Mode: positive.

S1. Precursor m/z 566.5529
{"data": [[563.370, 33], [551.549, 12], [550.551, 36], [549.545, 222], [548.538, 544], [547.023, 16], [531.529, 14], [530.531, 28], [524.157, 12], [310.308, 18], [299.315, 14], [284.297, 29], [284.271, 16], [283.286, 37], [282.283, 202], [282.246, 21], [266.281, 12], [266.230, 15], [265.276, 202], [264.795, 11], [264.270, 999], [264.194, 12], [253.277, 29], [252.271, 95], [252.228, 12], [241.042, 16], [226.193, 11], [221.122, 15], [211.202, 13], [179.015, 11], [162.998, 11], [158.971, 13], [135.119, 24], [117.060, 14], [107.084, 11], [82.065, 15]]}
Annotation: Fragments are those of a ceramide. Mass fits Cer 18:1;O2/18:0, C36H71NO3, as [M+H]+. Double-bond positions are not determined. Observed at 784 s.
Fragment ions: 264.270 C18H34N+ | 252.271 C17H34N+

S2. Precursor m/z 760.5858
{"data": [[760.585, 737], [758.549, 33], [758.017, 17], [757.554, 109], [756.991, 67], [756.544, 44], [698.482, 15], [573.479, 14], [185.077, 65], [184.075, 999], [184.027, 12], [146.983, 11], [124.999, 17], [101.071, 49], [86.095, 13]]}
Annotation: phosphatidylcholine; PC 34:1; C42H82NO8P; [M+H]+. Only the total of carbons and double bonds is known. Observed at 792 s.
Fragment ions: 760.585 C42H83NO8P+ precursor | 184.075 C5H15NO4P+

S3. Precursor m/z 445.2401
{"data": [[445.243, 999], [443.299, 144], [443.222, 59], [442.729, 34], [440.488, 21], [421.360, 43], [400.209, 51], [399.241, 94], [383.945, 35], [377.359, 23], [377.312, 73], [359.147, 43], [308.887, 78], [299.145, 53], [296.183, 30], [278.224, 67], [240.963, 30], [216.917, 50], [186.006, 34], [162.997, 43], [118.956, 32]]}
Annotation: Unassigned. Observed at 830 s.

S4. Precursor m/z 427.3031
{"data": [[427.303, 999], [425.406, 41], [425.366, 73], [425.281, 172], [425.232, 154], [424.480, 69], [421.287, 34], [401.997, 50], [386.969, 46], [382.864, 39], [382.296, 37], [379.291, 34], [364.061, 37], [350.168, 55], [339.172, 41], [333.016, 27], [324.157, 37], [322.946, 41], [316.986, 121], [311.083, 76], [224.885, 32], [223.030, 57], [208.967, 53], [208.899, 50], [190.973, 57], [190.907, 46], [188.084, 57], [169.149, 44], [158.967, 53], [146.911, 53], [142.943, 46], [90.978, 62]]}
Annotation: Unassigned. Observed at 821 s.

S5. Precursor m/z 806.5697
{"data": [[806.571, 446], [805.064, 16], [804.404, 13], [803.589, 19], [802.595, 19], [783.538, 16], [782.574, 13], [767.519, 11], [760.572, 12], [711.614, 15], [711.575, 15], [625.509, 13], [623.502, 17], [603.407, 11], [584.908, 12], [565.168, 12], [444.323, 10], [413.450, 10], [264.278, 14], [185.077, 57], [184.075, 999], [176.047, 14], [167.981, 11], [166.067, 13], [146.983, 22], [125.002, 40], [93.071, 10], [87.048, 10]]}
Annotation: C46H81NO8P+; most likely C46H80NO8P as [M+H]+. No structure assigned. Observed at 870 s.
Fragment ions: 806.571 C46H81NO8P+ precursor | 184.075 C5H15NO4P+

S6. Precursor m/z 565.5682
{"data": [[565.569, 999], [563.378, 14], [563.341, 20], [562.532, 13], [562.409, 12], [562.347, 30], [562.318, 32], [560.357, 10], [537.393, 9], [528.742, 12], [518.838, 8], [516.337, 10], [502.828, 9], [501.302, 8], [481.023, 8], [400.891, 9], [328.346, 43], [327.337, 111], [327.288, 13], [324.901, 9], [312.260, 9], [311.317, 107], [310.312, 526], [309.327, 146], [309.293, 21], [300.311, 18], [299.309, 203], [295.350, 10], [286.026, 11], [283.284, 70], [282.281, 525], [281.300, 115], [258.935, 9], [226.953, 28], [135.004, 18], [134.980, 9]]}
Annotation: C36H73N2O2+; most likely C36H72N2O2 as [M+H]+. No structure assigned. Observed at 841 s.
Candidates for C36H72N2O2 [M+H]+, with the chance of each: N-[2-(hexadecanoylamino)ethyl]octadecanamide, CCCCCCCCCCCCCCCCCC(=O)NCCNC(=O)CCCCCCCCCCCCCCC, p=0.53 | something else, p=0.47
Fragment ions: 565.569 C36H73N2O2+ precursor | 327.337 C20H43N2O+ | 310.312 C20H40NO+ | 309.327 C20H41N2+ | 309.293 C19H37N2O+ | 299.309 C18H39N2O+ | 282.281 C18H36NO+

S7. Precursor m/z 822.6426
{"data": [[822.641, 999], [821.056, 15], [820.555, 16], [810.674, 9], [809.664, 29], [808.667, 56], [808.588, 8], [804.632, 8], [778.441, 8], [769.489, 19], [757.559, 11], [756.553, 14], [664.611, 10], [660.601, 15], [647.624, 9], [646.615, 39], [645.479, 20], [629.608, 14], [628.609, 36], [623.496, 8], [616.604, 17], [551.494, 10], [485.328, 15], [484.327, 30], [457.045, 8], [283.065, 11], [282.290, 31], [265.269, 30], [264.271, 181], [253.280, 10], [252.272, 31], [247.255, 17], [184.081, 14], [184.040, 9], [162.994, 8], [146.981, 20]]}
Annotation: [M+Na]+ of HexCer 40:1;O3, C46H89NO9. Another ion of the same compound would help confirm this. Observed at 793 s.
Fragment ions: 822.641 C46H89NNaO9+ precursor | 804.632 C46H87NNaO8+ | 664.611 C45H78NO2+ | 660.601 C42H78NO4+ | 646.615 C40H81NNaO3+ | 629.608 C39H81O5+ | 628.609 C42H78NO2+ | 623.496 C37H67O7+ | 264.271 C18H34N+ | 184.040 C11H6NO2+ | 146.981 C3HNO6+•

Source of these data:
Species: Mus musculus
Acquired on: Bruker impact HD (Q-TOF)
Sample: material: maternal brain; time: embryonic day 17.5
Dataset: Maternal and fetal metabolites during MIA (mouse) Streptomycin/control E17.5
